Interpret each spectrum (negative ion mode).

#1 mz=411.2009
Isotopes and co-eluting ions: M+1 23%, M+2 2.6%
{"ions": [[57.035, 5, "C3H5O-"], [59.014, 28, "C2H3O2-"], [71.014, 14, "C3H3O2-"], [72.993, 4, "C2HO3-"], [75.008, 14, "C2H3O3-"], [77.892, 2], [85.029, 54, "C4H5O2-"], [87.009, 6, "C3H3O3-"], [89.024, 6, "C3H5O3-"], [95.014, 16, "C5H3O2-"], [98.037, 3], [99.008, 20, "C4H3O3-"], [99.045, 3], [101.024, 2], [103.003, 7, "C3H3O4-"], [113.024, 67, "C5H5O3-"], [114.028, 3], [115.003, 3], [117.019, 8, "C4H5O4-"], [129.019, 6, "C5H5O4-"], [235.170, 100, "C15H23O2-"], [236.173, 13]]}
ID: Ion C21H31O8-, likely [M-H]- of C21H32O8; structure open. It comes off at 8.3 min. CE 35.
Ranked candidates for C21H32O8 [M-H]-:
  CC(C)=CCCC(C)=CCCC(C)=CC(=O)OC1OC(C(=O)O)C(O)C(O)C1O (in silico): 0.12
  something else: 0.88

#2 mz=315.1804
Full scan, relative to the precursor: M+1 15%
{"ions": [[59.014, 17, "C2H3O2-"], [71.050, 5, "C4H7O-"], [75.009, 52, "C2H3O3-"], [79.957, 16], [97.066, 10, "C6H9O-"], [99.081, 77, "C6H11O-"], [101.024, 18, "C4H5O3-"], [111.044, 6, "C6H7O2-"], [123.118, 14, "C9H15-"], [129.055, 59, "C6H9O3-"], [151.076, 22, "C9H11O2-"], [153.092, 80, "C9H13O2-"], [171.102, 52, "C9H15O3-"], [187.058, 8], [191.143, 6, "C13H19O-"], [197.081, 7, "C10H13O4-"], [215.092, 28, "C10H15O5-"], [235.133, 44, "C14H19O3-"], [236.138, 5], [253.181, 14, "C15H25O3-"], [297.170, 20, "C16H25O5-"], [315.180, 100, "C16H27O6- precursor"]]}
ID: Ion C16H27O6-, likely [M-H]- of C16H28O6; structure open. It comes off at 7.8 min. CE 35.

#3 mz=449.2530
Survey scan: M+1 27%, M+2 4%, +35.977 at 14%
{"ions": [[50.029, 1], [57.034, 2, "C3H5O-"], [59.014, 2, "C2H3O2-"], [71.014, 3, "C3H3O2-"], [75.009, 29, "C2H3O3-"], [85.029, 17, "C4H5O2-"], [87.009, 2, "C3H3O3-"], [95.014, 3, "C5H3O2-"], [112.016, 1], [113.024, 16, "C5H5O3-"], [129.019, 2, "C5H5O4-"], [132.006, 1], [157.014, 3, "C6H5O5-"], [175.024, 2, "C6H7O6-"], [188.868, 1], [273.222, 1, "C19H29O-"], [340.344, 1], [359.408, 1], [389.232, 1, "C23H33O5-"], [431.243, 4, "C25H35O6-"], [432.246, 1], [449.253, 100, "C25H37O7- precursor"]]}
ID: The ion is C25H37O7-. It comes off at 8.6 min. CE 35.

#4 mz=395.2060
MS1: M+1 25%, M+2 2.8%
{"ions": [[57.034, 6, "C3H5O-"], [59.014, 30, "C2H3O2-"], [71.014, 35, "C3H3O2-"], [72.993, 23, "C2HO3-"], [73.029, 6, "C3H5O2-"], [75.009, 100, "C2H3O3-"], [85.029, 72, "C4H5O2-"], [87.008, 21, "C3H3O3-"], [89.024, 12, "C3H5O3-"], [95.013, 7, "C5H3O2-"], [99.008, 7, "C4H3O3-"], [101.024, 7, "C4H5O3-"], [103.003, 10], [113.024, 72, "C5H5O3-"], [116.011, 5], [129.019, 6, "C5H5O4-"], [131.035, 6], [133.014, 7], [157.014, 6, "C6H5O5-"], [193.035, 8], [277.181, 7, "C17H25O3-"], [395.207, 58, "C21H31O7- precursor"]]}
ID: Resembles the [M-H]- spectrum of Androsterone glucuronide (CC12CCC3C(CCC4CC(OC5OC(C(=O)O)C(O)C(O)C5O)CCC43C)C1CCC2=O, m/z 465.2494); the precursor differs by -C4H6O. Formula C21H32O7, [M-H]-. The scaffold is a hypothesis. It comes off at 7.9 min. CE 35.

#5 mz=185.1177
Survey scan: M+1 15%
{"ions": [[58.027, 2], [58.939, 3], [59.014, 3], [61.947, 2], [72.993, 34, "C2HO3-"], [74.001, 9], [74.025, 4], [87.067, 2], [121.066, 2], [123.081, 37, "C8H11O-"], [123.118, 7, "C9H15-"], [124.085, 5], [125.097, 3], [139.113, 42, "C9H15O-"], [140.116, 7], [141.092, 72, "C8H13O2-"], [142.095, 6], [167.071, 2], [167.107, 100, "C10H15O2-"], [168.111, 10], [185.118, 63, "C10H17O3- precursor"]]}
ID: The ion is C10H17O3-. It comes off at 7.8 min. CE 35.

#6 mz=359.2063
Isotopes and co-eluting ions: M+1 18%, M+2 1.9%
{"ions": [[57.034, 9, "C3H5O-"], [59.014, 16, "C2H3O2-"], [71.014, 14, "C3H3O2-"], [72.993, 6, "C2HO3-"], [73.029, 4, "C3H5O2-"], [75.009, 100, "C2H3O3-"], [79.957, 8], [83.014, 4, "C4H3O2-"], [85.029, 78, "C4H5O2-"], [87.008, 6, "C3H3O3-"], [89.024, 5, "C3H5O3-"], [95.014, 12, "C5H3O2-"], [99.008, 10, "C4H3O3-"], [113.024, 64, "C5H5O3-"], [114.027, 4], [117.019, 6, "C4H5O4-"], [129.019, 8, "C5H5O4-"], [157.014, 6, "C6H5O5-"], [183.138, 24, "C11H19O2-"], [279.123, 6, "C15H19O5-"], [341.196, 5, "C18H29O6-"], [359.207, 96, "C18H31O7- precursor"]]}
ID: Ion C18H31O7-, likely [M-H]- of C18H32O7; structure open. It comes off at 7.9 min. CE 35.

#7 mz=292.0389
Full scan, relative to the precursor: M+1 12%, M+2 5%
{"ions": [[79.957, 27], [212.082, 100, "C12H10N3O-"], [213.086, 12], [292.039, 19, "C12H10N3O4S- precursor"]]}
ID: Ion C12H10N3O4S-, likely [M-H]- of C12H11N3O4S; structure open. It comes off at 7.9 min. CE 35.
Ranked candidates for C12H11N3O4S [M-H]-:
  (2-amino-5-phenyldiazenylphenyl) hydrogen sulfate, Nc1ccc(N=Nc2ccccc2)cc1OS(=O)(=O)O: 0.30
  [4-[(4-aminophenyl)diazenyl]phenyl] hydrogen sulfate, Nc1ccc(N=Nc2ccc(OS(=O)(=O)O)cc2)cc1: 0.09
  something else: 0.61

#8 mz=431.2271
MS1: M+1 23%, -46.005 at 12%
{"ions": [[59.014, 36, "C2H3O2-"], [71.014, 24, "C3H3O2-"], [72.993, 27, "C2HO3-"], [73.029, 12, "C3H5O2-"], [75.009, 61, "C2H3O3-"], [79.957, 22], [80.965, 14], [85.029, 62, "C4H5O2-"], [87.008, 21, "C3H3O3-"], [89.024, 19, "C3H5O3-"], [95.014, 11, "C5H3O2-"], [99.008, 13, "C4H3O3-"], [103.003, 17, "C3H3O4-"], [113.024, 100, "C5H5O3-"], [117.019, 11, "C4H5O4-"], [131.035, 9, "C5H7O4-"], [157.014, 9, "C6H5O5-"], [175.024, 13, "C6H7O6-"], [193.035, 14, "C6H9O7-"], [255.196, 41, "C15H27O3-"], [395.207, 10, "C21H31O7-"], [431.228, 38, "C21H35O9- precursor"]]}
ID: The ion is C21H35O9-. It comes off at 7.8 min. CE 35.

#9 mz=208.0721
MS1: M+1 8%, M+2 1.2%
{"ions": [[82.030, 5, "C4H4NO-"], [124.051, 3], [125.035, 4], [127.870, 3], [166.062, 100, "C7H8N3O2-"], [167.065, 6], [208.072, 4, "C9H10N3O3- precursor"]]}
ID: Ion C9H10N3O3-, likely [M-H]- of C9H11N3O3; structure open. It comes off at 12.9 min. CE 35.

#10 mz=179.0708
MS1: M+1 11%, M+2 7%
{"ions": [[134.061, 2], [135.081, 100, "C9H11O-"], [136.085, 9], [179.071, 84, "C10H11O3- precursor"]]}
ID: Ion C10H11O3-, likely [M-H]- of C10H12O3; structure open. It comes off at 8.1 min. CE 35.

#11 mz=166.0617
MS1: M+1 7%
{"ions": [[41.999, 5, "CNO-"], [44.998, 3, "CHO2-"], [62.889, 2], [65.998, 6, "C3NO-"], [82.030, 67, "C4H4NO-"], [83.025, 4, "C3H3N2O-"], [83.033, 3], [91.933, 2], [101.128, 2], [108.021, 4], [121.904, 11], [123.056, 4, "C6H7N2O-"], [124.040, 6, "C6H6NO2-"], [124.051, 4, "C5H6N3O-"], [125.035, 32, "C5H5N2O2-"], [159.104, 2], [166.062, 100, "C7H8N3O2- precursor"]]}
ID: The ion is C7H8N3O2-. It comes off at 13.5 min. CE 35.

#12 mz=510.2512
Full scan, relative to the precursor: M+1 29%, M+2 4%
{"ions": [[74.025, 3, "C2H4NO2-"], [96.960, 62, "HO4S-"], [412.283, 2], [430.295, 10, "C26H40NO4-"], [431.299, 3], [510.252, 100, "C26H40NO7S- precursor"]]}
ID: Ion C26H40NO7S-, likely [M-H]- of C26H41NO7S; structure open. It comes off at 8.4 min. CE 35.
Ranked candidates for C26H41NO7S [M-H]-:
  CC(CCC(=O)NCC(=O)O)C1CCC2C3CC=C4CC(OS(=O)(=O)O)CCC4(C)C3CCC12C: 0.49
  something else: 0.51

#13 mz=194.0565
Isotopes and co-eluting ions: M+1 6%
{"ions": [[82.030, 12, "C4H4NO-"], [93.034, 7, "C6H5O-"], [124.051, 4, "C5H6N3O-"], [125.035, 8, "C5H5N2O2-"], [138.936, 2], [150.056, 13], [158.846, 7], [160.842, 8], [166.062, 100, "C7H8N3O2-"], [167.065, 6], [194.057, 9, "C8H8N3O3- precursor"]]}
ID: Ion C8H8N3O3-, likely [M-H]- of C8H9N3O3; structure open. It comes off at 13.0 min. CE 35.

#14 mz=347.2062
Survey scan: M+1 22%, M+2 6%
{"ions": [[57.034, 11, "C3H5O-"], [59.014, 15, "C2H3O2-"], [71.014, 12, "C3H3O2-"], [72.993, 7, "C2HO3-"], [75.009, 100, "C2H3O3-"], [83.014, 5, "C4H3O2-"], [85.029, 81, "C4H5O2-"], [87.008, 6, "C3H3O3-"], [95.014, 15, "C5H3O2-"], [99.009, 10, "C4H3O3-"], [112.016, 5], [113.024, 60, "C5H5O3-"], [117.019, 5, "C4H5O4-"], [129.019, 7, "C5H5O4-"], [132.006, 4], [138.056, 11], [157.014, 5, "C6H5O5-"], [171.139, 30, "C10H19O2-"], [175.113, 8, "C12H15O-"], [227.107, 4], [311.186, 5, "C17H27O5-"], [347.207, 56, "C17H31O7- precursor"]]}
ID: The ion is C17H31O7-. It comes off at 7.9 min. CE 35.

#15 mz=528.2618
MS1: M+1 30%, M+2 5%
{"ions": [[74.025, 5, "C2H4NO2-"], [96.960, 7, "HO4S-"], [448.306, 100, "C26H42NO5-"], [449.309, 27], [528.262, 37, "C26H42NO8S- precursor"]]}
ID: Ion C26H42NO8S-, likely [M-H]- of C26H43NO8S; structure open. Likely class: Steroids and steroid derivatives. It comes off at 8.0 min. CE 35.
Ranked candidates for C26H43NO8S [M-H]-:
  CC(CCC(=O)NCC(=O)O)C1CCC2C3C(O)CC4CC(OS(=O)(=O)O)CCC4(C)C3CCC12C: 0.17
  something else: 0.83

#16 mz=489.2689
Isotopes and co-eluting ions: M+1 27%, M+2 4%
{"ions": [[59.014, 13, "C2H3O2-"], [71.014, 25, "C3H3O2-"], [72.993, 10, "C2HO3-"], [75.009, 69, "C2H3O3-"], [85.029, 47, "C4H5O2-"], [87.008, 38, "C3H3O3-"], [95.014, 8, "C5H3O2-"], [99.008, 20, "C4H3O3-"], [112.016, 7], [113.024, 100, "C5H5O3-"], [117.019, 9, "C4H5O4-"], [129.019, 10, "C5H5O4-"], [157.014, 13, "C6H5O5-"], [171.102, 7, "C9H15O3-"], [175.024, 12, "C6H7O6-"], [201.113, 33, "C10H17O4-"], [295.227, 21, "C18H31O3-"], [313.238, 91, "C18H33O4-"], [314.241, 18], [427.269, 10, "C23H39O7-"], [445.280, 7, "C23H41O8-"], [489.269, 98, "C24H41O10- precursor"]]}
ID: Ion C24H41O10-, likely [M-H]- of C24H42O10; structure open. Likely class: Fatty Acyls. It comes off at 7.8 min. CE 35.
Ranked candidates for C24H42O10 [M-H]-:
  9-Hydroxy-10-O-glucuronoside-12Z-octadecenoate, CCCCCC=CCC(OC1OC(C(=O)O)C(O)C(O)C1O)C(O)CCCCCCCC(=O)O: 0.11
  12-Hydroxy-13-O-glucuronoside-octadec-9Z-enoate, CCCCCC(O)C(CC=CCCCCCCCC(=O)O)OC1OC(C(=O)O)C(O)C(O)C1O: 0.08
  10-Hydroxy-octadec-12Z-enoate-9-glucuronide, CCCCCC=CCC(O)C(CCCCCCCC(=O)O)OC1OC(C(=O)O)C(O)C(O)C1O: 0.07
  12-O-Glucuronoside-13-hydroxyoctadec-9Z-enoate, CCCCCC(OC1OC(C(=O)O)C(O)C(O)C1O)C(O)CC=CCCCCCCCC(=O)O: 0.03
  something else: 0.71

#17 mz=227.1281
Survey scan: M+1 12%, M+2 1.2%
{"ions": [[59.014, 3], [73.029, 3], [79.957, 5], [98.001, 8], [99.009, 2], [147.081, 13, "C10H11O-"], [149.097, 6, "C10H13O-"], [165.128, 12, "C11H17O-"], [181.071, 3], [183.138, 100, "C11H19O2-"], [184.142, 10], [209.118, 8, "C12H17O3-"], [227.128, 61, "C12H19O4- precursor"]]}
ID: Ion C12H19O4-, likely [M-H]- of C12H20O4; structure open. Likely class: Fatty Acyls. It comes off at 8.0 min. CE 35.

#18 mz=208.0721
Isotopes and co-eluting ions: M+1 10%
{"ions": [[82.030, 6, "C4H4NO-"], [124.051, 3], [125.035, 3], [127.870, 3], [166.062, 100, "C7H8N3O2-"], [167.065, 7], [208.072, 4, "C9H10N3O3- precursor"]]}
ID: Ion C9H10N3O3-, likely [M-H]- of C9H11N3O3; structure open. It comes off at 13.5 min. CE 35.

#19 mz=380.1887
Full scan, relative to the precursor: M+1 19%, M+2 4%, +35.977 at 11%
{"ions": [[57.034, 5, "C3H5O-"], [73.012, 10, "C3H5S-"], [79.957, 2], [84.045, 36, "C4H6NO-"], [96.960, 2], [162.022, 100, "C5H8NO3S-"], [163.026, 4], [170.816, 2], [177.128, 3], [205.159, 2], [298.144, 18, "C18H20NO3-"], [299.148, 4], [300.059, 4], [300.151, 6]]}
ID: Ion C20H30NO4S-, likely [M-H]- of C20H31NO4S; structure open. Likely class: Carboxylic acids and derivatives. It comes off at 8.2 min. CE 35.
Ranked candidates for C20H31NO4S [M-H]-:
  CC(=O)NC(CSCc1cc(C(C)(C)C)c(O)c(C(C)(C)C)c1)C(=O)O: 0.19
  something else: 0.81

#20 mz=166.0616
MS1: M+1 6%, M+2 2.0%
{"ions": [[41.998, 4, "CNO-"], [56.918, 2], [65.998, 3, "C3NO-"], [82.030, 57, "C4H4NO-"], [83.025, 5, "C3H3N2O-"], [121.905, 18], [123.044, 5], [123.056, 4, "C6H7N2O-"], [124.040, 2, "C6H6NO2-"], [124.051, 6, "C5H6N3O-"], [125.035, 29, "C5H5N2O2-"], [146.024, 2], [151.006, 2], [152.011, 3], [166.062, 100, "C7H8N3O2- precursor"]]}
ID: Ion C7H8N3O2-, likely [M-H]- of C7H9N3O2; structure open. It comes off at 13.1 min. CE 35.
Ranked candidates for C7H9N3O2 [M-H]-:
  CC(=O)c1c(N)nc(C)[nH]c1=O (in silico): 0.14
  5-ethanimidoyl-4-hydroxy-2-methyl-1H-pyrimidin-6-one, CC(=N)c1c(O)nc(C)[nH]c1=O: 0.09
  something else: 0.77

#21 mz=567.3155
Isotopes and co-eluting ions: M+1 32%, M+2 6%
{"ions": [[63.036, 5], [71.014, 3, "C3H3O2-"], [72.993, 2, "C2HO3-"], [75.009, 7, "C2H3O3-"], [85.029, 9, "C4H5O2-"], [89.024, 1], [95.014, 3, "C5H3O2-"], [99.008, 3, "C4H3O3-"], [103.003, 2, "C3H3O4-"], [113.024, 32, "C5H5O3-"], [114.028, 1], [117.019, 2, "C4H5O4-"], [133.014, 2, "C4H5O5-"], [175.024, 7, "C6H7O6-"], [193.035, 4, "C6H9O7-"], [391.284, 24, "C24H39O4-"], [392.288, 6], [433.363, 1], [505.316, 4, "C29H45O7-"], [506.317, 1], [549.305, 2, "C30H45O9-"], [567.316, 100, "C30H47O10- precursor"]]}
ID: The ion is C30H47O10-. Likely class: Steroids and steroid derivatives. It comes off at 7.8 min. CE 35.

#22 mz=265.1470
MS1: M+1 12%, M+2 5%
{"ions": [[96.960, 31, "HO4S-"], [112.985, 1], [265.147, 100, "C12H25O4S- precursor"]]}
ID: [M-H]- of C12H26O4S: Dodecyl sulfate, CCCCCCCCCCCCOS(=O)(=O)O, or an isomer much like it. It comes off at 12.3 min. CE 35.
Ranked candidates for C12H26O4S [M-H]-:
  Dodecyl sulfate, CCCCCCCCCCCCOS(=O)(=O)O: 0.91
  something else: 0.09

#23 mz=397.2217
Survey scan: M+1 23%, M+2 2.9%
{"ions": [[57.034, 9, "C3H5O-"], [59.014, 29, "C2H3O2-"], [71.014, 25, "C3H3O2-"], [72.993, 27, "C2HO3-"], [73.029, 7, "C3H5O2-"], [75.009, 100, "C2H3O3-"], [85.029, 89, "C4H5O2-"], [87.008, 13, "C3H3O3-"], [89.024, 10, "C3H5O3-"], [95.014, 7, "C5H3O2-"], [99.009, 7, "C4H3O3-"], [101.024, 7, "C4H5O3-"], [103.003, 17, "C3H3O4-"], [113.024, 76, "C5H5O3-"], [115.003, 6, "C4H3O4-"], [117.019, 6, "C4H5O4-"], [129.019, 8, "C5H5O4-"], [133.014, 8, "C4H5O5-"], [157.014, 7, "C6H5O5-"], [193.035, 7, "C6H9O7-"], [221.154, 9, "C14H21O2-"], [397.222, 54, "C21H33O7- precursor"]]}
ID: Ion C21H33O7-, likely [M-H]- of C21H34O7; structure open. It comes off at 8.1 min. CE 35.
Ranked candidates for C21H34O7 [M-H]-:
  CC1=CC(OC2OC(C(=O)O)C(O)C(O)C2O)C2C(C)CCC(C(C)C)C2C1: 0.09
  CC(C)=CCCC(C)=CCCC(C)=CCOC1OC(C(=O)O)C(O)C(O)C1O: 0.04
  something else: 0.87

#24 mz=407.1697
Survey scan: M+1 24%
{"ions": [[57.034, 7, "C3H5O-"], [59.014, 21, "C2H3O2-"], [71.014, 20, "C3H3O2-"], [72.993, 10, "C2HO3-"], [75.009, 100, "C2H3O3-"], [85.029, 54, "C4H5O2-"], [87.008, 17, "C3H3O3-"], [89.024, 5], [95.014, 6, "C5H3O2-"], [99.008, 12, "C4H3O3-"], [113.024, 61, "C5H5O3-"], [115.003, 5, "C4H3O4-"], [116.011, 5], [117.019, 7, "C4H5O4-"], [149.097, 6], [163.076, 33], [231.138, 75, "C15H19O2-"], [232.141, 13], [343.263, 5], [345.279, 7], [371.207, 7], [407.172, 13, "C21H27O8- precursor"]]}
ID: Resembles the [M-H]- spectrum of 16-Glucuronide-estriol (CC12CCC3c4ccc(O)cc4CCC3C1CC(OC1OC(C(=O)O)C(O)C(O)C1O)C2O, m/z 463.1974); the precursor differs by -C3H4O. So [M-H]- of C21H28O8. The scaffold is a hypothesis. It comes off at 7.8 min. CE 35.

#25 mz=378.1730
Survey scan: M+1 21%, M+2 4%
{"ions": [[73.011, 4, "C3H5S-"], [79.957, 2], [84.045, 25, "C4H6NO-"], [162.023, 59, "C5H8NO3S-"], [163.026, 2], [175.112, 9, "C12H15O-"], [298.144, 100, "C18H20NO3-"], [299.147, 18], [299.166, 3]]}
ID: Ion C20H28NO4S-; neutral C20H29NO4S, RDBE 7; structure open. It comes off at 8.0 min. CE 35.

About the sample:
Mass spectrometer: Thermo Orbitrap Exploris 480
Run type: pooled QC
This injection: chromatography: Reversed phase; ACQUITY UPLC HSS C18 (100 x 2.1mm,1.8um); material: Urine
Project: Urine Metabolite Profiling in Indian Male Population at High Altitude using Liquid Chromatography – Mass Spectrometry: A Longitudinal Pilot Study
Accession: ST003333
